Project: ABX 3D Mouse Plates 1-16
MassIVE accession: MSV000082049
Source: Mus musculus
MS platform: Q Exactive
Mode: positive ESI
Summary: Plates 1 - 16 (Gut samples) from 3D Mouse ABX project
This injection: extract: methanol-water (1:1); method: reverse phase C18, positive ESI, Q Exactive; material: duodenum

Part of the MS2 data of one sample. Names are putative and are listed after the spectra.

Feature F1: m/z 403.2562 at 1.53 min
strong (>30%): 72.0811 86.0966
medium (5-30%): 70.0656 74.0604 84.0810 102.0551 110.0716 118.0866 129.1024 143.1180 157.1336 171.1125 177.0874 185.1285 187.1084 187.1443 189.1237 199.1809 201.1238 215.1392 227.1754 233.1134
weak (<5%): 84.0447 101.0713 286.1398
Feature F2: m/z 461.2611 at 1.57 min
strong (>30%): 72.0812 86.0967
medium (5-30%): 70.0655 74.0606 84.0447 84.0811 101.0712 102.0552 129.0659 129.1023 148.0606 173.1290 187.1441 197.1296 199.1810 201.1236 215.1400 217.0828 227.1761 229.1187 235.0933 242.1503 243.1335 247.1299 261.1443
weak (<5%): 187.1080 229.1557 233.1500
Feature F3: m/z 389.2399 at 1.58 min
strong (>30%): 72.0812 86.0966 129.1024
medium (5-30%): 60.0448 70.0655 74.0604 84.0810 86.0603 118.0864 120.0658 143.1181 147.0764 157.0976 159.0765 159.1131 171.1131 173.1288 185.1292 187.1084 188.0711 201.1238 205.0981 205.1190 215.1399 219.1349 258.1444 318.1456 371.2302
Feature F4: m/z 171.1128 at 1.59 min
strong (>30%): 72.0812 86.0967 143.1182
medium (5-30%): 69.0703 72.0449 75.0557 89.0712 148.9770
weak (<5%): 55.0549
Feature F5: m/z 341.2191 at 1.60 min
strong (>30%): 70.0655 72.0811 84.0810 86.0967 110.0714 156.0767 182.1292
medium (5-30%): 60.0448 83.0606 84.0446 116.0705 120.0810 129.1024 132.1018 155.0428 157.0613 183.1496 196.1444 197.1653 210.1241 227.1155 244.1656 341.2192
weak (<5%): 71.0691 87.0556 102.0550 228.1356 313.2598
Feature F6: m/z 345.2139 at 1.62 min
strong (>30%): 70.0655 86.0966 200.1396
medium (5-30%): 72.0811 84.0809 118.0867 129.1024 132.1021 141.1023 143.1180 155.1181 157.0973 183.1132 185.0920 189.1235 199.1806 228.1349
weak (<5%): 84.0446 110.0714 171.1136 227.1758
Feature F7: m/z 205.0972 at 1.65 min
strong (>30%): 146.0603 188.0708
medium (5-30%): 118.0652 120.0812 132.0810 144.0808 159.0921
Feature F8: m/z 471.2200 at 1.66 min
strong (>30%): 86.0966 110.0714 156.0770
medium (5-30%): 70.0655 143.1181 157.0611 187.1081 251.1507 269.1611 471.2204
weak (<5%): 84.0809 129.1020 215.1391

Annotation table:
F1 (403.2562): Likely formula C18H34N4O6 ([M+H]+, ion C18H35N4O6+).
Peaks: m/z 286.1398 C12H20N3O5+; m/z 233.1134 C9H17N2O5+; m/z 227.1754 C12H23N2O2+; m/z 215.1392 C10H19N2O3+; m/z 201.1238 C9H17N2O3+; m/z 199.1809 C11H23N2O+; m/z 189.1237 C8H17N2O3+; m/z 187.1443 C9H19N2O2+; m/z 187.1084 C8H15N2O3+; m/z 185.1285 C9H17N2O2+; m/z 177.0874 C6H13N2O4+; m/z 171.1125 C8H15N2O2+; m/z 157.1336 C8H17N2O+; m/z 143.1180 C7H15N2O+; m/z 118.0866 C5H12NO2+; m/z 110.0716 C5H8N3+; m/z 102.0551 C4H8NO2+; m/z 101.0713 C4H9N2O+; m/z 86.0966 C5H12N+; m/z 84.0810 C5H10N+; m/z 84.0447 C4H6NO+; m/z 74.0604 C3H8NO+; m/z 72.0811 C4H10N+; m/z 70.0656 C4H8N+
F2 (461.2611): Likely formula C20H36N4O8 ([M+H]+, ion C20H37N4O8+). Class: Polypeptides. (p = 0.97).
Peaks: m/z 261.1443 C11H21N2O5+; m/z 247.1299 C10H19N2O5+; m/z 243.1335 C11H19N2O4+; m/z 242.1503 C11H20N3O3+; m/z 235.0933 C8H15N2O6+; m/z 233.1500 C10H21N2O4+; m/z 229.1557 C11H21N2O3+; m/z 229.1187 C10H17N2O4+; m/z 227.1761 C12H23N2O2+; m/z 217.0828 C8H13N2O5+; m/z 215.1400 C10H19N2O3+; m/z 201.1236 C9H17N2O3+; m/z 199.1810 C11H23N2O+; m/z 197.1296 C10H17N2O2+; m/z 187.1441 C9H19N2O2+; m/z 187.1080 C8H15N2O3+; m/z 173.1290 C8H17N2O2+; m/z 148.0606 C5H10NO4+; m/z 129.0659 C5H9N2O2+; m/z 102.0552 C4H8NO2+; m/z 101.0712 C4H9N2O+; m/z 86.0967 C5H12N+; m/z 84.0811 C5H10N+; m/z 84.0447 C4H6NO+; m/z 74.0606 C3H8NO+; m/z 72.0812 C4H10N+; m/z 70.0655 C4H8N+
F3 (389.2399): Likely formula C17H32N4O6 ([M+H]+, ion C17H33N4O6+). Class: Polypeptides. (p = 0.91).
Peaks: m/z 371.2302 C17H31N4O5+ (loss of H2O); m/z 258.1444 C11H20N3O4+; m/z 219.1349 C9H19N2O4+; m/z 215.1399 C10H19N2O3+; m/z 205.1190 C8H17N2O4+; m/z 205.0981 C11H13N2O2+; m/z 201.1238 C9H17N2O3+; m/z 188.0711 C11H10NO2+; m/z 187.1084 C8H15N2O3+; m/z 185.1292 C9H17N2O2+; m/z 173.1288 C8H17N2O2+; m/z 171.1131 C8H15N2O2+; m/z 159.1131 C7H15N2O2+; m/z 159.0765 C6H11N2O3+; m/z 157.0976 C7H13N2O2+; m/z 147.0764 C5H11N2O3+; m/z 143.1181 C7H15N2O+; m/z 120.0658 C4H10NO3+; m/z 118.0864 C5H12NO2+; m/z 86.0966 C5H12N+; m/z 86.0603 C4H8NO+; m/z 84.0810 C5H10N+; m/z 74.0604 C3H8NO+; m/z 72.0812 C4H10N+; m/z 70.0655 C4H8N+; m/z 60.0448 C2H6NO+
F4 (171.1128): The ion is C8H15N2O2+.
Possible structures (probability): Gly-Ile, CCC(C)C(NC(=O)CN)C(=O)O as [M+H-H2O]+ 30%; CCC(C)C1NC(=O)CNC1=O as [M+H]+ 7%; Gly-Leu, CC(C)CC(NC(=O)CN)C(=O)O as [M+H-H2O]+ 3%; something else 60%
Peaks: m/z 143.1182 C7H15N2O+ (loss of CO); m/z 89.0712 C3H9N2O+ (loss of C5H6O); m/z 86.0967 C5H12N+ (loss of C3H3NO2); m/z 75.0557 C2H7N2O+ (loss of C6H8O); m/z 72.0812 C4H10N+ (loss of C4H5NO2); m/z 72.0449 C3H6NO+ (loss of C5H9NO); m/z 69.0703 C5H9+; m/z 55.0549 C4H7+
F5 (341.2191): The ion is C16H29N4O4+. Another ion of the same compound would help confirm this. (p = 0.97).
Peaks: m/z 341.2192 precursor; m/z 244.1656 C11H22N3O3+ (loss of C5H7NO); m/z 228.1356 C10H18N3O3+; m/z 210.1241 C10H16N3O2+; m/z 197.1653 C11H21N2O+; m/z 196.1444 C10H18N3O+; m/z 183.1496 C10H19N2O+; m/z 182.1292 C9H16N3O+; m/z 157.0613 C6H9N2O3+; m/z 156.0767 C6H10N3O2+; m/z 132.1018 C6H14NO2+; m/z 120.0810 C8H10N+; m/z 116.0705 C5H10NO2+; m/z 110.0714 C5H8N3+; m/z 102.0550 C4H8NO2+; m/z 87.0556 C3H7N2O+; m/z 86.0967 C5H12N+; m/z 84.0810 C5H10N+; m/z 84.0446 C4H6NO+; m/z 83.0606 C4H7N2+; m/z 72.0811 C4H10N+; m/z 70.0655 C4H8N+; m/z 60.0448 C2H6NO+
F6 (345.2139): Likely formula C15H28N4O5 ([M+H]+, ion C15H29N4O5+). (p = 0.93).
Peaks: m/z 228.1349 C10H18N3O3+; m/z 227.1758 C12H23N2O2+; m/z 200.1396 C9H18N3O2+; m/z 199.1806 C11H23N2O+; m/z 189.1235 C8H17N2O3+; m/z 185.0920 C8H13N2O3+; m/z 183.1132 C9H15N2O2+; m/z 171.1136 C8H15N2O2+; m/z 157.0973 C7H13N2O2+; m/z 155.1181 C8H15N2O+; m/z 143.1180 C7H15N2O+; m/z 141.1023 C7H13N2O+; m/z 132.1021 C6H14NO2+; m/z 118.0867 C5H12NO2+; m/z 110.0714 C5H8N3+; m/z 86.0966 C5H12N+; m/z 84.0809 C5H10N+; m/z 84.0446 C4H6NO+; m/z 72.0811 C4H10N+; m/z 70.0655 C4H8N+
F7 (205.0972): C11H12N2O2, seen as [M+H]+. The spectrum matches Tryptophan, NC(Cc1c[nH]c2ccccc12)C(=O)O (MSI level 2). The spectrum does not separate it from O=C(O)CNCc1c[nH]c2ccccc12. Class: Organoheterocyclic compounds / Indoles and derivatives.
Peaks: m/z 188.0708 C11H10NO2+ (loss of NH3); m/z 159.0921 C10H11N2+ (loss of CH2O2); m/z 146.0603 C9H8NO+ (loss of C2H5NO); m/z 144.0808 C10H10N+ (loss of CH3NO2); m/z 132.0810 C9H10N+ (loss of C2H3NO2); m/z 118.0652 C8H8N+ (loss of C3H5NO2)
F8 (471.2200): Likely formula C19H30N6O8 ([M+H]+, ion C19H31N6O8+). Class: Polypeptides.
Possible structures for C19H30N6O8 [M+H]+ (probability): CC(C)CC(NC(=O)C(CC(=O)O)NC(=O)C(N)CO)C(=O)NC(Cc1cnc[nH]1)C(=O)O (in silico) 5%; CCC(C)C(NC(=O)C(CC(=O)O)NC(=O)C(N)CO)C(=O)NC(Cc1cnc[nH]1)C(=O)O (in silico) 5%; something else 90%
Peaks: m/z 471.2204 precursor; m/z 251.1507 C12H19N4O2+; m/z 215.1391 C10H19N2O3+; m/z 187.1081 C8H15N2O3+; m/z 157.0611 C6H9N2O3+; m/z 156.0770 C6H10N3O2+; m/z 143.1181 C7H15N2O+; m/z 110.0714 C5H8N3+; m/z 86.0966 C5H12N+; m/z 84.0809 C5H10N+; m/z 70.0655 C4H8N+
